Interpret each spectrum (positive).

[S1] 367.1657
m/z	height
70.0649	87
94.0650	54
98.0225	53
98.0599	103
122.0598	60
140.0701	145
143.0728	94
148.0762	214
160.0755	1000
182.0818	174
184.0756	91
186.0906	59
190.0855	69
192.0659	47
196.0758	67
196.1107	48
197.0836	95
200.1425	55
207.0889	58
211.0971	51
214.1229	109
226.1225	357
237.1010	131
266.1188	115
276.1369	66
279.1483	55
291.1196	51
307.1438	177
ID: Main product ions: 226.1225 C15H16NO+, 160.0755 C10H10NO+. Ion C21H23N2O4+, likely [M+H]+ of C21H22N2O4; structure open. Confidence 0.91. RT = 9.7 min.
Possible structures for C21H22N2O4 [M+H]+ (probability): Speradine a, CC(=O)C1=C(O)C2C3C4C(=O)N(C)c5cccc(c54)CC3C(C)(C)N2C1=O (42%); something else (58%)

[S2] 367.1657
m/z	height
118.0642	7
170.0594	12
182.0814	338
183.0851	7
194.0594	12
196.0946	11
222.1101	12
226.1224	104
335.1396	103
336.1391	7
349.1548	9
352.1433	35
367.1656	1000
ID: Fragments: 226.1224 C15H16NO+, 182.0814 C9H12NO3+. Ion C21H23N2O4+, likely [M+H]+ of C21H22N2O4; structure open. Confidence 0.91. RT = 10.6 min.
Possible structures for C21H22N2O4 [M+H]+ (probability): Speradine a, CC(=O)C1=C(O)C2C3C4C(=O)N(C)c5cccc(c54)CC3C(C)(C)N2C1=O (15%); something else (85%)

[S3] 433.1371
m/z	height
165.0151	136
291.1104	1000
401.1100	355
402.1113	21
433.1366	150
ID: Fragments: 401.1100 C21H18N2NaO5+, 291.1104 C16H16N2NaO2+, 165.0151 C6H6NaO4+. Ion C22H22N2NaO6+, likely [M+Na]+ of C22H22N2O6; structure open. Confidence 0.99. RT = 9.6 min

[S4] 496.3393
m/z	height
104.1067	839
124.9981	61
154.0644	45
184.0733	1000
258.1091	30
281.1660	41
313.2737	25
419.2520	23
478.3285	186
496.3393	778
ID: Assigned ions: 478.3285 C24H49NO6P+, 184.0733 C5H15NO4P+, 154.0644 C11H8N+, 104.1067 C5H14NO+. LPC 16:0, C24H50NO7P, [M+H]+; lysophosphatidylcholine by its class-specific fragments. RT = 10.7 min

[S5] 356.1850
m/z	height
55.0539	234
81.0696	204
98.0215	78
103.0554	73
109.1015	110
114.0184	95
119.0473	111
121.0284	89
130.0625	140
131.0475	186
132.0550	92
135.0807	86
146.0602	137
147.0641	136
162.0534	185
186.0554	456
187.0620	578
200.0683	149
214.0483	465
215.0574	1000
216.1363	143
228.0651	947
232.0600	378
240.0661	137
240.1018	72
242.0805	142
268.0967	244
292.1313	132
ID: Main product ions: 228.0651 C13H10NO3+, 214.0483 C12H8NO3+. Composition C21H26NO4+; not identified further. Confidence 0.99. RT = 9.9 min

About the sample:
Organism or sample type: Aspergillus section Flavi
MS platform: Agilent Quadrupole Time-of-Flight LC/MS
Study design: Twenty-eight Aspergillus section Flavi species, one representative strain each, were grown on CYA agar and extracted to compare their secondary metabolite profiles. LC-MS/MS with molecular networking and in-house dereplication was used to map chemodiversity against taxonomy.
Time: 7 days
Medium: Czapek yeast agar (CYA)
Extract: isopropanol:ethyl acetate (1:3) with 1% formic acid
Material: agar culture plugs
Study: Chemodiversity in Aspergillus section Flavi
